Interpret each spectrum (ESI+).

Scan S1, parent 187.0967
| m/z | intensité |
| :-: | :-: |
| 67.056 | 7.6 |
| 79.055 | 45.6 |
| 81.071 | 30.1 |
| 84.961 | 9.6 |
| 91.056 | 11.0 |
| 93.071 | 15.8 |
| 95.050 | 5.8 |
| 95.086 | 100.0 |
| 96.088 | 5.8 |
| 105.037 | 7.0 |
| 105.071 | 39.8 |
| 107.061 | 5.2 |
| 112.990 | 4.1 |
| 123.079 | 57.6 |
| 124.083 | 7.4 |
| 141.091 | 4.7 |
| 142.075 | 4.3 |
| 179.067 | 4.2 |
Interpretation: Likely formula C9H14O4 ([M+H]+, ion C9H15O4+). RT 2.8 min.
Peak assignments: 141.091 C8H13O2+ (CH2O2 lost); 123.079 C8H11O+ (CH2O2 + H2O lost); 105.071 C8H9+ (CH6O4 lost); 95.086 C7H11+ (C2H4O4 lost); 95.050 C6H7O+ (C3H8O3 lost); 93.071 C7H9+ (C2H6O4 lost); 91.056 C7H7+ (C2H8O4 lost); 81.071 C6H9+; 79.055 C6H7+; 67.056 C5H7+

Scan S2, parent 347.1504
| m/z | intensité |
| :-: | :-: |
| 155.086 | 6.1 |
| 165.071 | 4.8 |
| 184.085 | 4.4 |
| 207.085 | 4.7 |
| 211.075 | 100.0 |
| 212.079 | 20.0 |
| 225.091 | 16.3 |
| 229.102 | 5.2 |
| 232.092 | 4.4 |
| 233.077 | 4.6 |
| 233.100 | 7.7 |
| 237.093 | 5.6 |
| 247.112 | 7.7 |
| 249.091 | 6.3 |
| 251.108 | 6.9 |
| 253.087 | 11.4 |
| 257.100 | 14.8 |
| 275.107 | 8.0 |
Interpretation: Likely formula C19H22O6 ([M+H]+, ion C19H23O6+). RT 2.9 min.
Candidates for C19H22O6 [M+H]+, with the chance of each: Oc1ccc2cc1-c1cc(ccc1O)CC(O)C(O)CC(O)C(O)C2 (0.35); Oc1ccc2cc1-c1cc(ccc1O)CC(O)C(O)C(O)CC(O)C2 (0.11); not listed (0.54)
Peak assignments: 275.107 C19H15O2+ (H8O4 lost); 257.100 C19H13O+ (H10O5 lost); 253.087 C16H13O3+ (C3H10O3 lost); 251.108 C17H15O2+ (C2H8O4 lost); 249.091 C17H13O2+ (C2H10O4 lost); 247.112 C18H15O+; 237.093 C16H13O2+; 229.102 C18H13+; 225.091 C15H13O2+; 211.075 C14H11O2+; 207.085 C8H15O6+; 165.071 C13H9+; 155.086 C12H11+

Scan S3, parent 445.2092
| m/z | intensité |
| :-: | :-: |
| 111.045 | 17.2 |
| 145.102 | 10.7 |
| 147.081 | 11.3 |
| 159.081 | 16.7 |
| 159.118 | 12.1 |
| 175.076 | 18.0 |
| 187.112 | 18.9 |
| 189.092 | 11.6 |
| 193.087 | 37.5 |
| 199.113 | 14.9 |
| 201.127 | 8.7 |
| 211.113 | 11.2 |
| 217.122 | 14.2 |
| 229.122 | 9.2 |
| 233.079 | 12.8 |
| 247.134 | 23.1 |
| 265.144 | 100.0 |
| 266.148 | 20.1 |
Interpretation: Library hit: CC(C=CC1(O)C2(C)COC1(C)CC(OC1OC(CO)C(O)C(O)C1O)C2)=CC(=O)O; C21H32O10; [M+H]+. No standard was run, so an isomer is possible. RT 3.0 min.
Peak assignments: 265.144 C15H21O4+; 247.134 C15H19O3+; 229.122 C15H17O2+; 217.122 C14H17O2+; 211.113 C15H15O+; 201.127 C14H17O+; 199.113 C14H15O+; 193.087 C11H13O3+; 189.092 C12H13O2+; 187.112 C13H15O+; 175.076 C11H11O2+; 159.118 C12H15+; 159.081 C11H11O+; 147.081 C10H11O+; 145.102 C11H13+; 111.045 C6H7O2+

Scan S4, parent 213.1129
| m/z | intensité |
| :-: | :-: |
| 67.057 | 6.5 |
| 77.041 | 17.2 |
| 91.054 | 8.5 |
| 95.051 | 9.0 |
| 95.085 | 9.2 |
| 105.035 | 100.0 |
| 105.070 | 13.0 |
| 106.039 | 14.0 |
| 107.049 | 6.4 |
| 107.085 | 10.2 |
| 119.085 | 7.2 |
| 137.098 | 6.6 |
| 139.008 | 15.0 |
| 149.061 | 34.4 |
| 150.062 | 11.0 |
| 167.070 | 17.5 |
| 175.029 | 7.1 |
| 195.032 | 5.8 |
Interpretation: Ion formula C11H17O4+; adduct and structure open. RT 3.1 min.
Peak assignments: 167.070 C9H11O3+ (C2H6O lost); 149.061 C9H9O2+ (C2H8O2 lost); 137.098 C9H13O+ (C2H4O3 lost); 119.085 C9H11+ (C2H6O4 lost); 107.085 C8H11+; 107.049 C7H7O+; 105.070 C8H9+; 105.035 C7H5O+; 95.085 C7H11+; 95.051 C6H7O+; 91.054 C7H7+; 77.041 C6H5+

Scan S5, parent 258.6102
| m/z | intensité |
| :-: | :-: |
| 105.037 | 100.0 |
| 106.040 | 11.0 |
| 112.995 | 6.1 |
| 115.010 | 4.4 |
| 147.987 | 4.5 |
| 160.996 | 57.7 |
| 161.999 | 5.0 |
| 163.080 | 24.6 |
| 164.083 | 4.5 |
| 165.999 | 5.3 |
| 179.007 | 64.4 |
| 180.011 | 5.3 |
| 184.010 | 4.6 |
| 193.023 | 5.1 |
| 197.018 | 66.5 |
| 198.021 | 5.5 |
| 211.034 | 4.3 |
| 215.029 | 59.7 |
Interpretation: No annotation. RT 4.6 min.

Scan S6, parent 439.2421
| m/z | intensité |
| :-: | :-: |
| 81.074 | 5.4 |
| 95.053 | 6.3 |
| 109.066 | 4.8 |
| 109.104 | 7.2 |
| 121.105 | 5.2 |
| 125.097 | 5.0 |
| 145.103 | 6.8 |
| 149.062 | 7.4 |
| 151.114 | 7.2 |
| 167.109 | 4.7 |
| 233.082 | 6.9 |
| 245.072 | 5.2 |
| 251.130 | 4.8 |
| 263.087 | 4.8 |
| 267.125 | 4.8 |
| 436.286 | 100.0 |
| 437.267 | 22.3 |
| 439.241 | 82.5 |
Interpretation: No annotation. RT 5.2 min.

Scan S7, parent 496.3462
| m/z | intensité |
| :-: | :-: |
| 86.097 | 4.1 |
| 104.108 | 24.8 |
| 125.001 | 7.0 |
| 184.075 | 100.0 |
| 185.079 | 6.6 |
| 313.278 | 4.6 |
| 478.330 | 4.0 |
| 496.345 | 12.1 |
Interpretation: Ion formula C24H51NO7P+; adduct and structure open. Class: Glycerophospholipids. RT 6.5 min.
Peak assignments: 496.345 precursor; 478.330 C24H49NO6P+ (H2O lost); 125.001 C2H6O4P+; 104.108 C5H14NO+; 86.097 C5H12N+

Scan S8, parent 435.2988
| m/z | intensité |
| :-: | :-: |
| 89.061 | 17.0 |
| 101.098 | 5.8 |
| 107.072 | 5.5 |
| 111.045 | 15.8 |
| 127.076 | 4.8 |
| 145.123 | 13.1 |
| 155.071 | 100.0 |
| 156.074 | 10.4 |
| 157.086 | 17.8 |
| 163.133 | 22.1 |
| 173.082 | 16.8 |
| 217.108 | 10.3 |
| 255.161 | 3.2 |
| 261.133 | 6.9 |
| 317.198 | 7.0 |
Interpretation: Tentative composition C22H43O8+. Another ion of the same compound would help confirm this. RT 6.6 min.
Peak assignments: 317.198 C16H29O6+; 261.133 C12H21O6+; 217.108 C10H17O5+; 173.082 C8H13O4+; 163.133 C8H19O3+; 157.086 C8H13O3+; 155.071 C8H11O3+; 145.123 C8H17O2+; 127.076 C7H11O2+; 111.045 C6H7O2+; 107.072 C4H11O3+; 101.098 C6H13O+; 89.061 C4H9O2+

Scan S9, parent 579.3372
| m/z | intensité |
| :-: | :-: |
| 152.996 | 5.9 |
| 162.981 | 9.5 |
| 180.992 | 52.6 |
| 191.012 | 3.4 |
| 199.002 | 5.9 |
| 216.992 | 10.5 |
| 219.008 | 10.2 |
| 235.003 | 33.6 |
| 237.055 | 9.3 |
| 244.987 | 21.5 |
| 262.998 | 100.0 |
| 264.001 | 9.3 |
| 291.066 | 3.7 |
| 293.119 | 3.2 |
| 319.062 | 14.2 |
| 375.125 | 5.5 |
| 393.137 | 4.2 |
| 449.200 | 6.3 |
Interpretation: Not annotated. RT 8.2 min.

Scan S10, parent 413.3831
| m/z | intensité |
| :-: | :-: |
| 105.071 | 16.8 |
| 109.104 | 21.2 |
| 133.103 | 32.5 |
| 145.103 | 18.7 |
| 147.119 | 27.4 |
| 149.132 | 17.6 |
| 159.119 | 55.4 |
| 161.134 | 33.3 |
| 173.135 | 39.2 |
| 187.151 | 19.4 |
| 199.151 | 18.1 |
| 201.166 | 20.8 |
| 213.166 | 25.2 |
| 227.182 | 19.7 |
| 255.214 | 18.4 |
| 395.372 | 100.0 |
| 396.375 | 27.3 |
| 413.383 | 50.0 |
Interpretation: Ion formula C29H49O+; adduct and structure open. RT 8.6 min.
Peak assignments: 413.383 precursor; 395.372 C29H47+ (H2O lost); 255.214 C19H27+; 227.182 C17H23+; 213.166 C16H21+; 201.166 C15H21+; 187.151 C14H19+; 161.134 C12H17+; 159.119 C12H15+; 149.132 C11H17+; 147.119 C11H15+; 145.103 C11H13+; 133.103 C10H13+; 105.071 C8H9+

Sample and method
Instrument: maXis
Dose: low
Material: swab
Dataset: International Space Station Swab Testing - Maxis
